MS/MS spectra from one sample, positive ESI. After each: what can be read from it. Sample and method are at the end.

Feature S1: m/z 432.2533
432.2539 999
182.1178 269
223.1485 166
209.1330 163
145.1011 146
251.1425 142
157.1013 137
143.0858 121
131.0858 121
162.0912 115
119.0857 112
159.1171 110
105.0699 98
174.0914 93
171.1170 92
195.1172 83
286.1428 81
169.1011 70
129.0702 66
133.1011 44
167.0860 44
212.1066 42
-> Ion formula C28H34NO3+; adduct and structure open. Estimated probability 0.96. Elutes at 4.7 min.
Annotated peaks: 105.0699 C8H9+; 119.0857 C9H11+; 129.0702 C10H9+; 131.0858 C10H11+; 133.1011 C10H13+; 143.0858 C11H11+; 145.1011 C11H13+; 157.1013 C12H13+; 159.1171 C12H15+; 162.0912 C10H12NO+; 167.0860 C13H11+; 169.1011 C13H13+; 171.1170 C13H15+; 174.0914 C11H12NO+; 182.1178 C10H16NO2+; 195.1172 C15H15+; 209.1330 C16H17+; 212.1066 C14H14NO+; 223.1485 C17H19+; 251.1425 C18H19O+; 286.1428 C17H20NO3+; 432.2539 C28H34NO3+ precursor

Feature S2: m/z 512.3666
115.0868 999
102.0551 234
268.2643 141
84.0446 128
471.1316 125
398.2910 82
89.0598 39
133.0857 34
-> Likely formula C27H49N3O6 ([M+H]+, ion C27H50N3O6+). Class: Carboxylic acids and derivatives. Estimated probability 0.91. Elutes at 5.2 min.
Annotated peaks: 84.0446 C4H6NO+; 102.0551 C4H8NO2+; 115.0868 C5H11N2O+; 268.2643 C17H34NO+; 398.2910 C22H40NO5+
Structure candidates for C27H49N3O6 [M+H]+, most likely first: CCCCCCCCCCCCCCC(O)CC(=O)NC(CCC(=O)O)C(=O)N1CCCC1C(N)=O (in silico), p=6%; CCCCCCCCCCCCCCC(O)CC(=O)NC(CCC(=O)O)C(=O)NC1CCCNC1=O (in silico), p=4%; none of these, p=90%

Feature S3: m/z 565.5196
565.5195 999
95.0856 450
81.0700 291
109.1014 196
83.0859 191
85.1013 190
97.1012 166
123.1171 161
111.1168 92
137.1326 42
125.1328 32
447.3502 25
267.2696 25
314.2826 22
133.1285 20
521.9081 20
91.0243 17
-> Ion formula C36H69O4+; adduct and structure open. Estimated probability 1.00. Elutes at 5.3 min.
Annotated peaks: 81.0700 C6H9+; 83.0859 C6H11+; 85.1013 C6H13+; 95.0856 C7H11+; 97.1012 C7H13+; 109.1014 C8H13+; 111.1168 C8H15+; 123.1171 C9H15+; 125.1328 C9H17+; 137.1326 C10H17+; 267.2696 C18H35O+; 565.5195 C36H69O4+ precursor

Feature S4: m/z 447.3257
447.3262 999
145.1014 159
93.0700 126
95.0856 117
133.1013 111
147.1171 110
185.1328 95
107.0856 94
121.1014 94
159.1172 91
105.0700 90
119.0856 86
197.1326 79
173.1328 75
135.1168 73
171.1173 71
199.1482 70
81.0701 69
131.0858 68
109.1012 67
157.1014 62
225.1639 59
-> Level 4: C31H43O2+. Elutes at 5.4 min.
Annotated peaks: 81.0701 C6H9+; 93.0700 C7H9+; 95.0856 C7H11+; 105.0700 C8H9+; 107.0856 C8H11+; 109.1012 C8H13+; 119.0856 C9H11+; 121.1014 C9H13+; 131.0858 C10H11+; 133.1013 C10H13+; 135.1168 C10H15+; 145.1014 C11H13+; 147.1171 C11H15+; 157.1014 C12H13+; 159.1172 C12H15+; 171.1173 C13H15+; 173.1328 C13H17+; 185.1328 C14H17+; 197.1326 C15H17+; 199.1482 C15H19+; 225.1639 C17H21+; 447.3262 C31H43O2+ precursor

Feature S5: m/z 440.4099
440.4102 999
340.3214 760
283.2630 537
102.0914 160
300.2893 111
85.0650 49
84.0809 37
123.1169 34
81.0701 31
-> Likely formula C27H53NO3 ([M+H]+, ion C27H54NO3+). Class: Fatty Acyls. Estimated probability 0.98. Elutes at 5.4 min.
Annotated peaks: 81.0701 C6H9+; 84.0809 C5H10N+; 85.0650 C5H9O+; 102.0914 C5H12NO+; 123.1169 C9H15+; 283.2630 C18H35O2+; 300.2893 C18H38NO2+; 340.3214 C21H42NO2+; 440.4102 C27H54NO3+ precursor
Structure candidates for C27H53NO3 [M+H]+, most likely first: CCCCCCCCCCCCCCCC(=O)OCCN1C(C)(C)CC(O)CC1(C)C (in silico), p=20%; none of these, p=80%

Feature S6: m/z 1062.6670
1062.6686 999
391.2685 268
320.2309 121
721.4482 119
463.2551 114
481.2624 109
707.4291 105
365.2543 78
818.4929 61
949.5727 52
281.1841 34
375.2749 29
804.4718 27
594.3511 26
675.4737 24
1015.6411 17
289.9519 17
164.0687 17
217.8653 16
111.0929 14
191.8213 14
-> Ion formula C52H93N7NaO14+; adduct and structure open. Estimated probability 0.99. Elutes at 5.4 min.
Annotated peaks: 281.1841 C13H26N2NaO3+; 1062.6686 C52H93N7NaO14+ precursor

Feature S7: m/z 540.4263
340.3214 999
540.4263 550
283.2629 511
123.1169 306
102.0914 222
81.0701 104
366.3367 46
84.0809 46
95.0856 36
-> Ion formula C31H58NO6+; adduct and structure open. Class: Fatty Acyls. Estimated probability 0.99. Elutes at 5.4 min.
Annotated peaks: 81.0701 C6H9+; 84.0809 C5H10N+; 102.0914 C5H12NO+; 123.1169 C9H15+; 283.2629 C18H35O2+; 340.3214 C21H42NO2+; 366.3367 C23H44NO2+; 540.4263 C31H58NO6+ precursor

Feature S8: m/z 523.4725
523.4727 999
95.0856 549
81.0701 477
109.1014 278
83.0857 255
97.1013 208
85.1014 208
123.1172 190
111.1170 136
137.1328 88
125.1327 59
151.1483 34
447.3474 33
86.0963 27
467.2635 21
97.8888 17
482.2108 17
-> Tentative composition C33H63O4+. Estimated probability 0.66. Elutes at 5.6 min.
Annotated peaks: 81.0701 C6H9+; 83.0857 C6H11+; 85.1014 C6H13+; 95.0856 C7H11+; 97.1013 C7H13+; 109.1014 C8H13+; 111.1170 C8H15+; 123.1172 C9H15+; 125.1327 C9H17+; 137.1328 C10H17+; 151.1483 C11H19+; 523.4727 C33H63O4+ precursor

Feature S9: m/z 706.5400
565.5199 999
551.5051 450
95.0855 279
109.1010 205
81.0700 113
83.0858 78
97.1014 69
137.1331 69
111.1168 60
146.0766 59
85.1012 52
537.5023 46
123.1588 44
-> [M+H]+ of PE 33:0, C38H76NO8P (rule-based lipid annotation). Elutes at 5.6 min.
Annotated peaks: 81.0700 C6H9+; 83.0858 C6H11+; 85.1012 C6H13+; 95.0855 C7H11+; 97.1014 C7H13+; 109.1010 C8H13+; 111.1168 C8H15+; 137.1331 C10H17+; 551.5051 C35H67O4+; 565.5199 C36H69O4+

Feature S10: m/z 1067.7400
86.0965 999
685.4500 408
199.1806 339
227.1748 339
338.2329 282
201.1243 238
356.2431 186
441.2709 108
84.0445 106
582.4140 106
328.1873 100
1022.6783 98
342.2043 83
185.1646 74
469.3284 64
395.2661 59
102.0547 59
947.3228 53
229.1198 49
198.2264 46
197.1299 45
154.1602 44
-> Surfactin D, CC(C)CCCCCCCCCCC1CC(=O)NC(CCC(=O)O)C(=O)NC(CC(C)C)C(=O)NC(CC(C)C)C(=O)NC(C(C)C)C(=O)NC(CC(=O)O)C(=O)NC(CC(C)C)C(=O)NC(CC(C)C)C(=O)O1 or a close isomer (C54H95N7O13, [M+NH4]+). Class: Peptidomimetics. Estimated probability 0.95. Elutes at 5.7 min.
Annotated peaks: 84.0445 C4H6NO+; 86.0965 C5H12N+; 102.0547 C4H8NO2+; 154.1602 C10H20N+; 185.1646 C10H21N2O+; 199.1806 C11H23N2O+; 201.1243 C9H17N2O3+; 227.1748 C12H23N2O2+; 229.1198 C11H13N6+; 342.2043 C17H24N7O+; 356.2431 C19H34NO5+; 1022.6783 C52H92N7O13+ (C2H7N lost)

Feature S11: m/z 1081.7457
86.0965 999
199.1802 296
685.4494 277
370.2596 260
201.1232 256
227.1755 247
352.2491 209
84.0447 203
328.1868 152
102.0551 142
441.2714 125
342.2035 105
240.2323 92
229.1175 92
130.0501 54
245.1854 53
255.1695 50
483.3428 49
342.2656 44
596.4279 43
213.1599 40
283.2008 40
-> Likely formula C55H97N7O13 ([M+NH4]+, ion C55H101N8O13+). Class: Peptidomimetics. Estimated probability 0.95. Elutes at 5.7 min.
Annotated peaks: 84.0447 C4H6NO+; 86.0965 C5H12N+; 102.0551 C4H8NO2+; 130.0501 C5H8NO3+; 199.1802 C11H23N2O+; 201.1232 C9H17N2O3+; 213.1599 C11H21N2O2+; 227.1755 C12H23N2O2+; 240.2323 C15H30NO+; 245.1854 C12H25N2O3+; 328.1868 C15H26N3O5+

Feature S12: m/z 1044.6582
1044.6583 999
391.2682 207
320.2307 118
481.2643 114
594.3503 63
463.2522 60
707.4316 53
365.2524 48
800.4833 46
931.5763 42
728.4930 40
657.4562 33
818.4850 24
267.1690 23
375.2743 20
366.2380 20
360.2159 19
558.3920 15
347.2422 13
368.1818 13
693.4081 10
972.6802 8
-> [M+Na]+ of Surfactin B (C52H91N7O13); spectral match. CC(C)CCCCCCCCC1CC(=O)NC(CCC(=O)O)C(=O)NC(CC(C)C)C(=O)NC(CC(C)C)C(=O)NC(C(C)C)C(=O)NC(CC(=O)O)C(=O)NC(CC(C)C)C(=O)NC(CC(C)C)C(=O)O1 Chain isomers are possible. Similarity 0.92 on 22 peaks. Elutes at 5.8 min.
Annotated peaks: 267.1690 C12H24N2NaO3+; 800.4833 C42H66N5O10+; 1044.6583 C52H91N7NaO13+ precursor

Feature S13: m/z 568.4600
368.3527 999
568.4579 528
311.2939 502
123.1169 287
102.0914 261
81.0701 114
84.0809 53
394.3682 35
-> Likely formula C33H61NO6 ([M+H]+, ion C33H62NO6+). Class: Fatty Acyls. Estimated probability 0.97. Elutes at 5.8 min.
Annotated peaks: 81.0701 C6H9+; 84.0809 C5H10N+; 102.0914 C5H12NO+; 123.1169 C9H15+; 311.2939 C20H39O2+; 368.3527 C23H46NO2+; 568.4579 C33H62NO6+ precursor
Structure candidates for C33H61NO6 [M+H]+, most likely first: CCCCCCCCCCCCCCCCCC(=O)OCCN1C(C)(C)CC(OC(=O)CCC(=O)O)CC1(C)C (in silico), p=22%; none of these, p=78%

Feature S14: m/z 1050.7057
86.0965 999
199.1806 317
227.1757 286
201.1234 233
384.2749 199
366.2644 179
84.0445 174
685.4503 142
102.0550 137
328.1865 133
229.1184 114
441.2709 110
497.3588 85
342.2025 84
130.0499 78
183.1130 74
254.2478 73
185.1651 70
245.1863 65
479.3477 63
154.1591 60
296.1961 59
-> Likely formula C54H95N7O13 ([M+H]+, ion C54H96N7O13+). Class: Peptidomimetics. Estimated probability 0.90. Elutes at 5.8 min.
Annotated peaks: 84.0445 C4H6NO+; 86.0965 C5H12N+; 102.0550 C4H8NO2+; 130.0499 C5H8NO3+; 154.1591 C10H20N+; 183.1130 C9H15N2O2+; 185.1651 C10H21N2O+; 199.1806 C11H23N2O+; 201.1234 C9H17N2O3+; 227.1757 C12H23N2O2+; 229.1184 C10H17N2O4+; 245.1863 C12H25N2O3+; 254.2478 C16H32NO+; 328.1865 C15H26N3O5+
Structure candidates for C54H95N7O13 [M+H]+, most likely first: CC(C)CCCCCCCCCC1CC(=O)NC(CCC(=O)O)C(=O)NC(CC(C)C)C(=O)NC(CC(C)C)C(=O)NC(CC(C)C)C(=O)NC(CC(=O)O)C(=O)NC(CC(C)C)C(=O)NC(CC(C)C)C(=O)O1 (in silico), p=19%; [Ile4,7]Surfactin, CCCCCCCCCCCCC1CC(=O)NC(CCC(=O)O)C(=O)NC(CC(C)C)C(=O)NC(CC(C)C)C(=O)NC(C(C)CC)C(=O)NC(CC(=O)O)C(=O)NC(CC(C)C)C(=O)NC(C(C)CC)C(=O)O1, p=3%; none of these, p=78%

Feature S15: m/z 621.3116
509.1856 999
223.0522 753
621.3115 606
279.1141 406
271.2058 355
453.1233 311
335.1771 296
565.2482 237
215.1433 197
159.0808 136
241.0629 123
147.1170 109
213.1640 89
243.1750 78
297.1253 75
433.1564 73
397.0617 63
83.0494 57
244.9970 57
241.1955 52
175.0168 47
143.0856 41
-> Likely formula C33H50O7P2 ([M+H]+, ion C33H51O7P2+). Class: Benzene and substituted derivatives. Estimated probability 0.96. Elutes at 5.9 min.
Annotated peaks: 83.0494 C5H7O+; 143.0856 C11H11+; 147.1170 C11H15+; 159.0808 C11H11O+; 213.1640 C16H21+; 215.1433 C15H19O+; 223.0522 C11H12O3P+; 241.0629 C11H14O4P+; 241.1955 C18H25+; 243.1750 C17H23O+; 244.9970 C5H11O7P2+; 271.2058 C19H27O+; 279.1141 C15H20O3P+; 297.1253 C15H22O4P+; 335.1771 C19H28O3P+; 397.0617 C17H19O7P2+; 453.1233 C21H27O7P2+; 509.1856 C25H35O7P2+; 565.2482 C29H43O7P2+ (C4H8 lost); 621.3115 C33H51O7P2+ precursor
Structure candidates for C33H50O7P2 [M+H]+, most likely first: CC(C)(C)c1ccc(OP2OCC3(CO2)COP(=O)(Oc2ccc(C(C)(C)C)cc2C(C)(C)C)OC3)c(C(C)(C)C)c1, p=30%; CC(C)(C)c1ccc(OP2(=O)OCC3(CO2)COP(=O)(c2ccc(C(C)(C)C)cc2C(C)(C)C)OC3)c(C(C)(C)C)c1 (in silico), p=4%; none of these, p=66%

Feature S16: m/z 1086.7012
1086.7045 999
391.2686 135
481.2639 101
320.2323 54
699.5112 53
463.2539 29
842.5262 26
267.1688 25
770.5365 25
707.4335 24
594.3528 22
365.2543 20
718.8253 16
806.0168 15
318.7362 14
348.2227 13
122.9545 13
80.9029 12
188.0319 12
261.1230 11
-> Level 3: related to the [M+Na]+ ion of Surfactin B, CC(C)CCCCCCCCC1CC(=O)NC(CCC(=O)O)C(=O)NC(CC(C)C)C(=O)NC(CC(C)C)C(=O)NC(C(C)C)C(=O)NC(CC(=O)O)C(=O)NC(CC(C)C)C(=O)NC(CC(C)C)C(=O)O1, with +C3H6 (+42.0470 Da). That gives C55H97N7O13 ([M+Na]+). Treat the relationship as a lead only. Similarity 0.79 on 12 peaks. Elutes at 5.9 min.
Annotated peaks: 267.1688 C12H24N2NaO3+; 348.2227 C12H31N5NaO5+; 1086.7045 C55H97N7NaO13+ precursor

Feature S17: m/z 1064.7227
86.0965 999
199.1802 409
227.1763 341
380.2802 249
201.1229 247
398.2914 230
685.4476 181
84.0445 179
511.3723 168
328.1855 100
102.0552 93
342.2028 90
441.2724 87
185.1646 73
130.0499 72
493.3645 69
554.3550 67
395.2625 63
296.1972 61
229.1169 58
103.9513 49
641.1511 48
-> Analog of Surfactin B (CC(C)CCCCCCCCC1CC(=O)NC(CCC(=O)O)C(=O)NC(CC(C)C)C(=O)NC(CC(C)C)C(=O)NC(C(C)C)C(=O)NC(CC(=O)O)C(=O)NC(CC(C)C)C(=O)NC(CC(C)C)C(=O)O1); mass difference +42.0470, +C3H6. Ion C55H98N7O13+, neutral C55H97N7O13. Most simply C3H6 more (longer chain), position undetermined. The scaffold is a hypothesis. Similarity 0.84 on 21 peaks. Elutes at 5.9 min.
Annotated peaks: 84.0445 C4H6NO+; 86.0965 C5H12N+; 102.0552 C4H8NO2+; 130.0499 C5H8NO3+; 185.1646 C10H21N2O+; 199.1802 C11H23N2O+; 201.1229 C9H17N2O3+; 227.1763 C12H23N2O2+; 296.1972 C15H26N3O3+; 395.2625 C15H35N6O6+

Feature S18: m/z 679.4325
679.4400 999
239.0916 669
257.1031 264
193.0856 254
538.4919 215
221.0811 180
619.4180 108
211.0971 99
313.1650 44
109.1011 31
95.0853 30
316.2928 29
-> Unassigned. Elutes at 6.0 min.

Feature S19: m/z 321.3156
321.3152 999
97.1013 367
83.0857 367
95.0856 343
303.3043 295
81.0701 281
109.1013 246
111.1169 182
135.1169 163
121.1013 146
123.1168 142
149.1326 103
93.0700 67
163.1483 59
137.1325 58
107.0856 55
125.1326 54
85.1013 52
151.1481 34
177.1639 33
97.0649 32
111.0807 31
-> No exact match. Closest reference: FA 18:1 ([M+H-H2O]+ 265.2526), shifted by +56.0626 (+C4H8). That gives C22H41O+. Most simply C4H8 more (longer chain), position undetermined. Elutes at 6.2 min.
Annotated peaks: 81.0701 C6H9+; 83.0857 C6H11+; 85.1013 C6H13+; 93.0700 C7H9+; 95.0856 C7H11+; 97.0649 C6H9O+; 97.1013 C7H13+; 107.0856 C8H11+; 109.1013 C8H13+; 111.0807 C7H11O+; 111.1169 C8H15+; 121.1013 C9H13+; 123.1168 C9H15+; 125.1326 C9H17+; 135.1169 C10H15+; 137.1325 C10H17+; 149.1326 C11H17+; 151.1481 C11H19+; 163.1483 C12H19+; 177.1639 C13H21+; 303.3043 C22H39+ (H2O lost); 321.3152 C22H41O+ precursor

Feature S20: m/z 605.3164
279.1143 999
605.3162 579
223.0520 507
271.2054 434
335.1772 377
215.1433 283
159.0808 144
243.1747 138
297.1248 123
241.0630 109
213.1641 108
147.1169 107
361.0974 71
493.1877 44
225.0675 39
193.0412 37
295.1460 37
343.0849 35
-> Bis (2,4-di-tert-butylphenyl) pentaerythritol diphosphite, C33H50O6P2, [M+H]+, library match (level 2). SMILES CC(C)(C)c1ccc(OP2OCC3(CO2)COP(Oc2ccc(C(C)(C)C)cc2C(C)(C)C)OC3)c(C(C)(C)C)c1 A positional isomer or stereoisomer could give the same spectrum. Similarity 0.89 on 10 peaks. Elutes at 6.5 min.
Annotated peaks: 159.0808 C11H11O+; 213.1641 C16H21+; 215.1433 C15H19O+; 223.0520 C11H12O3P+; 243.1747 C17H23O+; 271.2054 C19H27O+; 279.1143 C15H20O3P+; 335.1772 C19H28O3P+; 605.3162 C33H51O6P2+ precursor

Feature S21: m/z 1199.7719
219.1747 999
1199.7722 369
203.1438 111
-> Antioxidant 1010, CC(C)(C)c1cc(CCC(=O)OCC(COC(=O)CCc2cc(C(C)(C)C)c(O)c(C(C)(C)C)c2)(COC(=O)CCc2cc(C(C)(C)C)c(O)c(C(C)(C)C)c2)COC(=O)CCc2cc(C(C)(C)C)c(O)c(C(C)(C)C)c2)cc(C(C)(C)C)c1O; C73H108O12, [M+Na]+. No standard was run. Estimated probability 0.94. Elutes at 6.6 min.
Annotated peaks: 203.1438 C14H19O+; 219.1747 C15H23O+; 1199.7722 C73H108NaO12+ precursor
Structure candidates for C73H108O12 [M+Na]+, most likely first: Antioxidant 1010, CC(C)(C)c1cc(CCC(=O)OCC(COC(=O)CCc2cc(C(C)(C)C)c(O)c(C(C)(C)C)c2)(COC(=O)CCc2cc(C(C)(C)C)c(O)c(C(C)(C)C)c2)COC(=O)CCc2cc(C(C)(C)C)c(O)c(C(C)(C)C)c2)cc(C(C)(C)C)c1O, p=94%; none of these, p=6%

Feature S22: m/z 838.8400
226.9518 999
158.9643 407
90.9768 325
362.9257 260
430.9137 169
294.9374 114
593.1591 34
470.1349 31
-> No annotation. Elutes at 6.8 min.

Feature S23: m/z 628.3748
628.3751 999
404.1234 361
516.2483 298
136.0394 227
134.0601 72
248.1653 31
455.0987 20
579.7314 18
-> [M+H]+, C38H49N3O5, CCCCC(CC)COc1ccc(-c2nc(-c3ccc(OC)cc3)nc(-c3ccc(OCC(CC)CCCC)cc3O)n2)c(O)c1, Bemotrizinol [level 2]. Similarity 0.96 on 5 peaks. Elutes at 6.9 min.
Annotated peaks: 134.0601 C8H8NO+; 136.0394 C7H6NO2+; 248.1653 C15H22NO2+; 404.1234 C22H18N3O5+; 516.2483 C30H34N3O5+; 628.3751 C38H50N3O5+ precursor

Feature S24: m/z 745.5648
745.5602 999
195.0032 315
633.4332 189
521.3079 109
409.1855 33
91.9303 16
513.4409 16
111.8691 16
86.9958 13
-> Not annotated. Elutes at 7.0 min.

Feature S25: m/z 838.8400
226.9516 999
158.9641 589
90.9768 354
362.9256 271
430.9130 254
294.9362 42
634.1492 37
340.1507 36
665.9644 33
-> No confident match or formula. Elutes at 7.0 min.

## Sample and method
Organism: Bacillus subtilis
Instrument: Q Exactive
Medium: LB
Title: Bacilus subtilis fungus interaction II
MassIVE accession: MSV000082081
